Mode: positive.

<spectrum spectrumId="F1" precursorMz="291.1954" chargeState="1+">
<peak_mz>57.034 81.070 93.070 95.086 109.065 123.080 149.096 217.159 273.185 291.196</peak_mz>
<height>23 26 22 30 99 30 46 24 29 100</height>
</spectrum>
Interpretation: Composition C18H27O3+; not identified further. Estimated probability 1.00. RT 4.0 min.
Annotated peaks: 291.196 = C18H27O3+ precursor | 273.185 = C18H25O2+ (loss of H2O) | 217.159 = C15H21O+ (loss of C3H6O2) | 149.096 = C10H13O+ (loss of C8H14O2) | 123.080 = C8H11O+ (loss of C10H16O2) | 109.065 = C7H9O+ (loss of C11H18O2) | 95.086 = C7H11+ (loss of C11H16O3) | 93.070 = C7H9+ (loss of C11H18O3) | 81.070 = C6H9+ | 57.034 = C3H5O+

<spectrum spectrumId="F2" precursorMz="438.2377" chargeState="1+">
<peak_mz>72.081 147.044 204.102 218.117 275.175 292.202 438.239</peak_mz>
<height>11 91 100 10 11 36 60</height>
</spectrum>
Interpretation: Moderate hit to Dicoumaroyl Spermidine, O=C(C=Cc1ccc(O)cc1)NCCCCNCCCNC(=O)C=Cc1ccc(O)cc1; C25H31N3O4 as [M+H]+. The formula is firmer than the structure. Class: Benzenoids / Benzene and substituted derivatives. RT 4.0 min.
Annotated peaks: 438.239 = C25H32N3O4+ precursor | 292.202 = C16H26N3O2+ (loss of C9H6O2) | 275.175 = C16H23N2O2+ (loss of C9H9NO2) | 204.102 = C12H14NO2+ | 147.044 = C9H7O2+ | 72.081 = C4H10N+

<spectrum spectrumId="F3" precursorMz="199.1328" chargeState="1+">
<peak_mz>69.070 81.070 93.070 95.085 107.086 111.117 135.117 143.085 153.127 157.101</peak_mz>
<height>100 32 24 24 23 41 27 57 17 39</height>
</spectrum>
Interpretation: Composition C11H19O3+; not identified further. Estimated probability 1.00. RT 4.0 min.
Annotated peaks: 153.127 = C10H17O+ (loss of CH2O2) | 111.117 = C8H15+ (loss of C3H4O3) | 107.086 = C8H11+ (loss of C3H8O3) | 95.085 = C7H11+ (loss of C4H8O3) | 93.070 = C7H9+ (loss of C4H10O3) | 81.070 = C6H9+ (loss of C5H10O3) | 69.070 = C5H9+ (loss of C6H10O3)

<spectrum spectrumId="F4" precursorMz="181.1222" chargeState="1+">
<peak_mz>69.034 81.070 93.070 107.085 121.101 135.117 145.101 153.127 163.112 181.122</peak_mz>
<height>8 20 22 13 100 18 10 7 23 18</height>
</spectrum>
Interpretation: Likely formula C11H16O2 ([M+H]+, ion C11H17O2+). Estimated probability 0.88. RT 4.0 min.
Annotated peaks: 181.122 = C11H17O2+ precursor | 163.112 = C11H15O+ (loss of H2O) | 153.127 = C10H17O+ (loss of CO) | 145.101 = C11H13+ (loss of 2 H2O) | 107.085 = C8H11+ (loss of C3H6O2) | 93.070 = C7H9+ (loss of C4H8O2) | 81.070 = C6H9+ (loss of C5H8O2) | 69.034 = C4H5O+ (loss of C7H12O)

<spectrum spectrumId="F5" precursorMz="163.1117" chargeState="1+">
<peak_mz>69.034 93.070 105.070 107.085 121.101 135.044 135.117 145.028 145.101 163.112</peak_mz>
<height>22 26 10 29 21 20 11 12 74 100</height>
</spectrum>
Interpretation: Composition C11H15O+; not identified further. Estimated probability 1.00. RT 4.0 min.
Annotated peaks: 163.112 = C11H15O+ precursor | 145.101 = C11H13+ (loss of H2O) | 107.085 = C8H11+ (loss of C3H4O) | 105.070 = C8H9+ (loss of C3H6O) | 93.070 = C7H9+ (loss of C4H6O) | 69.034 = C4H5O+ (loss of C7H10)

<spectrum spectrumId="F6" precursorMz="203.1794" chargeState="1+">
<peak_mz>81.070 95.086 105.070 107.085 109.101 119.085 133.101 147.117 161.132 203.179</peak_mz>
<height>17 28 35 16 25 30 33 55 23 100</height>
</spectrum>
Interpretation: Composition C15H23+; not identified further. Estimated probability 1.00. RT 4.0 min.
Annotated peaks: 203.179 = C15H23+ precursor | 161.132 = C12H17+ (loss of C3H6) | 147.117 = C11H15+ (loss of C4H8) | 119.085 = C9H11+ (loss of C6H12) | 109.101 = C8H13+ (loss of C7H10) | 107.085 = C8H11+ (loss of C7H12) | 105.070 = C8H9+ (loss of C7H14) | 95.086 = C7H11+ (loss of C8H12) | 81.070 = C6H9+ (loss of C9H14)

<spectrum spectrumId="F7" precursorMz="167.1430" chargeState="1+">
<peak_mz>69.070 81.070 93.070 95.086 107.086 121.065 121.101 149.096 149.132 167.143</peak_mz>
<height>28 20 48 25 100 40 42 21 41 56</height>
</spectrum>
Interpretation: Composition C11H19O+; not identified further. Estimated probability 1.00. RT 4.0 min.
Annotated peaks: 167.143 = C11H19O+ precursor | 149.132 = C11H17+ (loss of H2O) | 107.086 = C8H11+ (loss of C3H8O) | 95.086 = C7H11+ (loss of C4H8O) | 93.070 = C7H9+ (loss of C4H10O) | 81.070 = C6H9+ (loss of C5H10O) | 69.070 = C5H9+ (loss of C6H10O)

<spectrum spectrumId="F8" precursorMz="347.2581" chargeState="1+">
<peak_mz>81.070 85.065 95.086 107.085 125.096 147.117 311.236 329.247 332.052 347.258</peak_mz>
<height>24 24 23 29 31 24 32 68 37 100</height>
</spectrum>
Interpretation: Composition C22H35O3+; not identified further. Estimated probability 0.99. RT 4.1 min.
Annotated peaks: 347.258 = C22H35O3+ precursor | 329.247 = C22H33O2+ (loss of H2O) | 311.236 = C22H31O+ (loss of 2 H2O) | 147.117 = C11H15+ | 125.096 = C8H13O+ | 107.085 = C8H11+ | 95.086 = C7H11+ | 85.065 = C5H9O+ | 81.070 = C6H9+

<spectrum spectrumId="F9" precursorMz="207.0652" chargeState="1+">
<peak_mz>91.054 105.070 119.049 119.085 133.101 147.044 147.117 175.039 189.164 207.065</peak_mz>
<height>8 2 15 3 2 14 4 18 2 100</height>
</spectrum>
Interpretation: Composition C11H11O4+; not identified further. Likely class: Cinnamic acids and derivatives. Estimated probability 1.00. RT 4.1 min.
Annotated peaks: 207.065 = C11H11O4+ precursor | 175.039 = C10H7O3+ (loss of CH4O) | 147.044 = C9H7O2+ (loss of C2H4O2) | 119.085 = C9H11+ (loss of C2O4) | 119.049 = C8H7O+ (loss of C3H4O3) | 105.070 = C8H9+ (loss of C3H2O4) | 91.054 = C7H7+ (loss of C4H4O4)

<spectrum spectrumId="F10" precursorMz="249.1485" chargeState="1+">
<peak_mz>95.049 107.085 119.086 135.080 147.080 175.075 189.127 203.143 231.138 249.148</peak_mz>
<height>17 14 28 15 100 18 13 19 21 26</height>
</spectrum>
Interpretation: Likely formula C15H20O3 ([M+H]+, ion C15H21O3+). Estimated probability 0.78. RT 4.1 min.
Annotated peaks: 249.148 = C15H21O3+ precursor | 231.138 = C15H19O2+ (loss of H2O) | 203.143 = C14H19O+ (loss of CH2O2) | 189.127 = C13H17O+ (loss of C2H4O2) | 175.075 = C11H11O2+ (loss of C4H10O) | 147.080 = C10H11O+ (loss of C5H10O2) | 135.080 = C9H11O+ (loss of C6H10O2) | 119.086 = C9H11+ (loss of C6H10O3) | 107.085 = C8H11+ (loss of C7H10O3) | 95.049 = C6H7O+ (loss of C9H14O2)

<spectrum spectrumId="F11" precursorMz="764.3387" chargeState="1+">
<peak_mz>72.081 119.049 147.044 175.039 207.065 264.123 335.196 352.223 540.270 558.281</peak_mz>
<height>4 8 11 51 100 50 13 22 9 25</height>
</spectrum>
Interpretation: Likely formula C40H49N3O12 ([M+H]+, ion C40H50N3O12+). Likely class: Cinnamic acids and derivatives. Estimated probability 0.95. RT 4.1 min.
Ranked candidates for C40H49N3O12 [M+H]+: 0.19 COc1cc(C=CC(=O)NCCCCN(CCCNC(=O)C=Cc2cc(OC)c(O)c(OC)c2)C(=O)C=Cc2cc(OC)c(O)c(OC)c2)cc(OC)c1O (in silico) | 0.81 other
Annotated peaks: 558.281 = C29H40N3O8+ | 540.270 = C29H38N3O7+ | 352.223 = C18H30N3O4+ | 335.196 = C18H27N2O4+ | 264.123 = C14H18NO4+ | 207.065 = C11H11O4+ | 175.039 = C10H7O3+ | 147.044 = C9H7O2+ | 119.049 = C8H7O+ | 72.081 = C4H10N+

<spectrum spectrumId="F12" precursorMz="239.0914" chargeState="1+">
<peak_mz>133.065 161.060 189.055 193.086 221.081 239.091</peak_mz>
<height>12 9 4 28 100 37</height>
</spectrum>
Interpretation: Likely formula C12H14O5 ([M+H]+, ion C12H15O5+). Estimated probability 0.98. RT 4.1 min.
Ranked candidates for C12H14O5 [M+H]+: 0.17 COc1cc2c(c(O)c1OC)C(=O)OC(C)C2 | 0.07 COc1cc2c(c(OC)c1O)C(=O)OC(C)C2 (in silico) | 0.76 other
Annotated peaks: 239.091 = C12H15O5+ precursor | 221.081 = C12H13O4+ (loss of H2O) | 193.086 = C11H13O3+ (loss of CH2O2) | 189.055 = C11H9O3+ (loss of CH6O2) | 161.060 = C10H9O2+ (loss of C2H6O3) | 133.065 = C9H9O+ (loss of C3H6O4)

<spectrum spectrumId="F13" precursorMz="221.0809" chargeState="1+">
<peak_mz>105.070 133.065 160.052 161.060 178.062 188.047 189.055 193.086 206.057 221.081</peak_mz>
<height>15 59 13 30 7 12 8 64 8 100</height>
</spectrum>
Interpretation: Composition C12H13O4+; not identified further. Estimated probability 1.00. RT 4.1 min.
Annotated peaks: 221.081 = C12H13O4+ precursor | 206.057 = C11H10O4+• | 193.086 = C11H13O3+ (loss of CO) | 189.055 = C11H9O3+ (loss of CH4O) | 188.047 = C11H8O3+• | 178.062 = C10H10O3+• | 161.060 = C10H9O2+ (loss of C2H4O2) | 160.052 = C10H8O2+• | 133.065 = C9H9O+ (loss of C3H4O3) | 105.070 = C8H9+ (loss of C4H4O4)

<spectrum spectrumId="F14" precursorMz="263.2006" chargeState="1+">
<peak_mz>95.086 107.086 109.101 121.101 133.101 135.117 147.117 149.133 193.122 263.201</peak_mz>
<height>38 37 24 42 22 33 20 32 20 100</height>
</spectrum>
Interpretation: Composition C17H27O2+; not identified further. Estimated probability 1.00. RT 4.1 min.
Annotated peaks: 263.201 = C17H27O2+ precursor | 193.122 = C12H17O2+ (loss of C5H10) | 149.133 = C11H17+ (loss of C6H10O2) | 147.117 = C11H15+ (loss of C6H12O2) | 109.101 = C8H13+ (loss of C9H14O2) | 107.086 = C8H11+ (loss of C9H16O2) | 95.086 = C7H11+ (loss of C10H16O2)

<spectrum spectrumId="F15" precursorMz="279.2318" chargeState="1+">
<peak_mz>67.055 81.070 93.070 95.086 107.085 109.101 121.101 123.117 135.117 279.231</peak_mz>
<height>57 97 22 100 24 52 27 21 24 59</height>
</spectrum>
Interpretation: Composition C18H31O2+; not identified further. Likely class: Fatty Acyls. Estimated probability 1.00. RT 4.2 min.
Annotated peaks: 279.231 = C18H31O2+ precursor | 123.117 = C9H15+ (loss of C9H16O2) | 109.101 = C8H13+ (loss of C10H18O2) | 107.085 = C8H11+ (loss of C10H20O2) | 95.086 = C7H11+ (loss of C11H20O2) | 93.070 = C7H9+ (loss of C11H22O2) | 81.070 = C6H9+ (loss of C12H22O2) | 67.055 = C5H7+

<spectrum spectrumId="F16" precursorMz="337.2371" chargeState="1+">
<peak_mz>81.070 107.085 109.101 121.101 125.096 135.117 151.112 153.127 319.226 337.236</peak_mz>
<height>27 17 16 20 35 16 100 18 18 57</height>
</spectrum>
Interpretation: Composition C20H33O4+; not identified further. Estimated probability 0.99. RT 4.2 min.
Annotated peaks: 337.236 = C20H33O4+ precursor | 319.226 = C20H31O3+ (loss of H2O) | 153.127 = C10H17O+ (loss of C10H16O3) | 151.112 = C10H15O+ (loss of C10H18O3) | 125.096 = C8H13O+ | 109.101 = C8H13+ | 107.085 = C8H11+ | 81.070 = C6H9+

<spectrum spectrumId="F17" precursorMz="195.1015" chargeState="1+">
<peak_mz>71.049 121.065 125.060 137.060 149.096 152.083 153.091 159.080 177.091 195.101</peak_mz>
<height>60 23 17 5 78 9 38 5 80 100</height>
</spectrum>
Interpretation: Composition C11H15O3+; not identified further. Estimated probability 0.99. RT 4.2 min.
Annotated peaks: 195.101 = C11H15O3+ precursor | 177.091 = C11H13O2+ (loss of H2O) | 159.080 = C11H11O+ (loss of 2 H2O) | 153.091 = C9H13O2+ (loss of C2H2O) | 152.083 = C9H12O2+• | 149.096 = C10H13O+ (loss of CH2O2) | 137.060 = C8H9O2+ (loss of C3H6O) | 125.060 = C7H9O2+ (loss of C4H6O) | 121.065 = C8H9O+ (loss of C3H6O2) | 71.049 = C4H7O+ (loss of C7H8O2)

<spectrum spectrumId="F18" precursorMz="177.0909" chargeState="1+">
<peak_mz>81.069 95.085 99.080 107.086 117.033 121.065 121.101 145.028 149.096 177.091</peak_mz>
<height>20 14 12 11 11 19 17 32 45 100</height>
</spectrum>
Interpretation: Composition C11H13O2+; not identified further. Estimated probability 0.99. RT 4.2 min.
Annotated peaks: 177.091 = C11H13O2+ precursor | 149.096 = C10H13O+ (loss of CO) | 121.065 = C8H9O+ (loss of C3H4O) | 117.033 = C8H5O+ (loss of C3H8O) | 107.086 = C8H11+ (loss of C3H2O2) | 95.085 = C7H11+ (loss of C4H2O2) | 81.069 = C6H9+ (loss of C5H4O2)

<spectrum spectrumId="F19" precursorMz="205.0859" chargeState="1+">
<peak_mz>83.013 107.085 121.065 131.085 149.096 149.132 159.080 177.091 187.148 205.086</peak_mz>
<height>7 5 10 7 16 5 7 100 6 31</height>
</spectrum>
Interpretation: Composition C12H13O3+; not identified further. Estimated probability 1.00. RT 4.2 min.
Annotated peaks: 205.086 = C12H13O3+ precursor | 177.091 = C11H13O2+ (loss of CO) | 159.080 = C11H11O+ (loss of CH2O2) | 149.096 = C10H13O+ (loss of C2O2) | 131.085 = C10H11+ (loss of C2H2O3) | 121.065 = C8H9O+ (loss of C4H4O2) | 107.085 = C8H11+ (loss of C4H2O3) | 83.013 = C4H3O2+ (loss of C8H10O)

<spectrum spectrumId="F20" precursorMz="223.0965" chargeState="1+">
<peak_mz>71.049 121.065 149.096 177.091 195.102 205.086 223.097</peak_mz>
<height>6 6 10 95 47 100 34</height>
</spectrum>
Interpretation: Likely formula C12H14O4 ([M+H]+, ion C12H15O4+). Estimated probability 0.94. RT 4.2 min.
Annotated peaks: 223.097 = C12H15O4+ precursor | 205.086 = C12H13O3+ (loss of H2O) | 195.102 = C11H15O3+ (loss of CO) | 177.091 = C11H13O2+ (loss of CH2O2) | 149.096 = C10H13O+ (loss of C2H2O3) | 121.065 = C8H9O+ (loss of C4H6O3) | 71.049 = C4H7O+ (loss of C8H8O3)

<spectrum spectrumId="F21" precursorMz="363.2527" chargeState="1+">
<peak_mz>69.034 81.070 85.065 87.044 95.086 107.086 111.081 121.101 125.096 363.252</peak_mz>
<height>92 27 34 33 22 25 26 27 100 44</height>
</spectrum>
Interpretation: Composition C22H35O4+; not identified further. Estimated probability 0.99. RT 4.3 min.
Annotated peaks: 363.252 = C22H35O4+ precursor | 125.096 = C8H13O+ | 111.081 = C7H11O+ | 107.086 = C8H11+ | 95.086 = C7H11+ | 87.044 = C4H7O2+ | 85.065 = C5H9O+ | 81.070 = C6H9+ | 69.034 = C4H5O+

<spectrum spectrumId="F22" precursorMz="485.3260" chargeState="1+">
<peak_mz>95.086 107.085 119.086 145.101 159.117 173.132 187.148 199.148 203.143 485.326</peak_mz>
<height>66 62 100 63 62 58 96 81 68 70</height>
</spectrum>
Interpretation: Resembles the [M+H-H2O]+ spectrum of Asiatic Acid (CC1CCC2(C(=O)O)CCC3(C)C(=CCC4C5(C)CC(O)C(O)C(C)(CO)C5CCC43C)C2C1C, m/z 471.3469); the precursor differs by +O -H2. (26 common, 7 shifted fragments) That gives C30H45O5+. Probably CH2 oxidized to a carbonyl; the site is not known. The formula is firmer than the structure. RT 4.3 min.
Annotated peaks: 485.326 = C30H45O5+ precursor | 203.143 = C14H19O+ | 199.148 = C15H19+ | 187.148 = C14H19+ | 173.132 = C13H17+ | 159.117 = C12H15+ | 145.101 = C11H13+ | 119.086 = C9H11+ | 107.085 = C8H11+ | 95.086 = C7H11+

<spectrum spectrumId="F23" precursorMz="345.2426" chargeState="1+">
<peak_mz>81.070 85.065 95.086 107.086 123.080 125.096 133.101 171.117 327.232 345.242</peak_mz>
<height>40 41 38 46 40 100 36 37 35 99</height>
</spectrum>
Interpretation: Composition C22H33O3+; not identified further. Estimated probability 1.00. RT 4.3 min.
Annotated peaks: 345.242 = C22H33O3+ precursor | 327.232 = C22H31O2+ (loss of H2O) | 171.117 = C13H15+ (loss of C9H18O3) | 125.096 = C8H13O+ | 123.080 = C8H11O+ | 107.086 = C8H11+ | 95.086 = C7H11+ | 85.065 = C5H9O+ | 81.070 = C6H9+

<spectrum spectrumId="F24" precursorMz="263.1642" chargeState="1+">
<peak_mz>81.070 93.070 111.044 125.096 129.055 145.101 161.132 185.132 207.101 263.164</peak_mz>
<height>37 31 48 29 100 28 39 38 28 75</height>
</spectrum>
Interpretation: Composition C16H23O3+; not identified further. Estimated probability 1.00. RT 4.3 min.
Annotated peaks: 263.164 = C16H23O3+ precursor | 207.101 = C12H15O3+ (loss of C4H8) | 185.132 = C14H17+ (loss of C2H6O3) | 161.132 = C12H17+ (loss of C4H6O3) | 145.101 = C11H13+ (loss of C5H10O3) | 129.055 = C6H9O3+ (loss of C10H14) | 125.096 = C8H13O+ (loss of C8H10O2) | 111.044 = C6H7O2+ (loss of C10H16O) | 93.070 = C7H9+ (loss of C9H14O3) | 81.070 = C6H9+ (loss of C10H14O3)

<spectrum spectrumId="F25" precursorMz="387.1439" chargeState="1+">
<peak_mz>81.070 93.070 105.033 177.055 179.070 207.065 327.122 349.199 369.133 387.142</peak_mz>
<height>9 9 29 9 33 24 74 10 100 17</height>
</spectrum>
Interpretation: Best ion formula, uncertain: C21H23O7+. Estimated probability 0.78. RT 4.3 min.
Annotated peaks: 387.142 = C21H23O7+ precursor | 369.133 = C21H21O6+ (loss of H2O) | 327.122 = C19H19O5+ (loss of C2H4O2) | 207.065 = C11H11O4+ (loss of C10H12O3) | 179.070 = C10H11O3+ | 177.055 = C10H9O3+ | 105.033 = C7H5O+ | 93.070 = C7H9+ | 81.070 = C6H9+

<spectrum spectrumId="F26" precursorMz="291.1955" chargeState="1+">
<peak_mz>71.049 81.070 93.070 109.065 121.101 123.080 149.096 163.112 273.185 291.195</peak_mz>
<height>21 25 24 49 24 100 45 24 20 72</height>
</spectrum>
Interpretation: Composition C18H27O3+; not identified further. Estimated probability 1.00. RT 4.3 min.
Annotated peaks: 291.195 = C18H27O3+ precursor | 273.185 = C18H25O2+ (loss of H2O) | 163.112 = C11H15O+ (loss of C7H12O2) | 149.096 = C10H13O+ (loss of C8H14O2) | 123.080 = C8H11O+ (loss of C10H16O2) | 109.065 = C7H9O+ (loss of C11H18O2) | 93.070 = C7H9+ (loss of C11H18O3) | 81.070 = C6H9+ | 71.049 = C4H7O+

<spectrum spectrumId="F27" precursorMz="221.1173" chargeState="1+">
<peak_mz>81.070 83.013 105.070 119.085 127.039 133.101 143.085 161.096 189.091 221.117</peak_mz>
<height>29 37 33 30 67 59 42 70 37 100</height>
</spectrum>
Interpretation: Composition C13H17O3+; not identified further. Estimated probability 1.00. RT 4.4 min.
Annotated peaks: 221.117 = C13H17O3+ precursor | 189.091 = C12H13O2+ (loss of CH4O) | 161.096 = C11H13O+ (loss of C2H4O2) | 143.085 = C11H11+ (loss of C2H6O3) | 127.039 = C6H7O3+ (loss of C7H10) | 119.085 = C9H11+ (loss of C4H6O3) | 105.070 = C8H9+ (loss of C5H8O3) | 83.013 = C4H3O2+ (loss of C9H14O) | 81.070 = C6H9+ (loss of C7H8O3)

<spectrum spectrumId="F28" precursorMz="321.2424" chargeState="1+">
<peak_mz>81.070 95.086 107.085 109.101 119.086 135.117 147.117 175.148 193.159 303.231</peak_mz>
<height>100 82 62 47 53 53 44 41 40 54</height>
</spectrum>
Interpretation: Composition C20H33O3+; not identified further. Estimated probability 1.00. RT 4.4 min.
Annotated peaks: 303.231 = C20H31O2+ (loss of H2O) | 193.159 = C13H21O+ (loss of C7H12O2) | 175.148 = C13H19+ (loss of C7H14O3) | 147.117 = C11H15+ (loss of C9H18O3) | 119.086 = C9H11+ | 109.101 = C8H13+ | 107.085 = C8H11+ | 95.086 = C7H11+ | 81.070 = C6H9+

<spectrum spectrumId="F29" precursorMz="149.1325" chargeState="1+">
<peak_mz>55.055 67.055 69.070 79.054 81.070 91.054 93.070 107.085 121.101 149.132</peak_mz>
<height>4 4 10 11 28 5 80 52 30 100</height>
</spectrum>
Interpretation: Composition C11H17+; not identified further. Estimated probability 1.00. RT 4.4 min.
Annotated peaks: 149.132 = C11H17+ precursor | 107.085 = C8H11+ (loss of C3H6) | 93.070 = C7H9+ (loss of C4H8) | 91.054 = C7H7+ (loss of C4H10) | 81.070 = C6H9+ (loss of C5H8) | 79.054 = C6H7+ (loss of C5H10) | 69.070 = C5H9+ (loss of C6H8) | 67.055 = C5H7+ (loss of C6H10) | 55.055 = C4H7+ (loss of C7H10)

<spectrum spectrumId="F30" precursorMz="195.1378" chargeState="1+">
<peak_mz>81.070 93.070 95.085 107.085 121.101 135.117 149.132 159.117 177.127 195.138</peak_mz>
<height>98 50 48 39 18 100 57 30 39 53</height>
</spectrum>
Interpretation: Composition C12H19O2+; not identified further. Estimated probability 1.00. RT 4.4 min.
Annotated peaks: 195.138 = C12H19O2+ precursor | 177.127 = C12H17O+ (loss of H2O) | 159.117 = C12H15+ (loss of 2 H2O) | 149.132 = C11H17+ (loss of CH2O2) | 107.085 = C8H11+ (loss of C4H8O2) | 95.085 = C7H11+ (loss of C5H8O2) | 93.070 = C7H9+ (loss of C5H10O2) | 81.070 = C6H9+ (loss of C6H10O2)

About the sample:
Source given for the study: environmental samples
MS platform: Q Exactive
Method: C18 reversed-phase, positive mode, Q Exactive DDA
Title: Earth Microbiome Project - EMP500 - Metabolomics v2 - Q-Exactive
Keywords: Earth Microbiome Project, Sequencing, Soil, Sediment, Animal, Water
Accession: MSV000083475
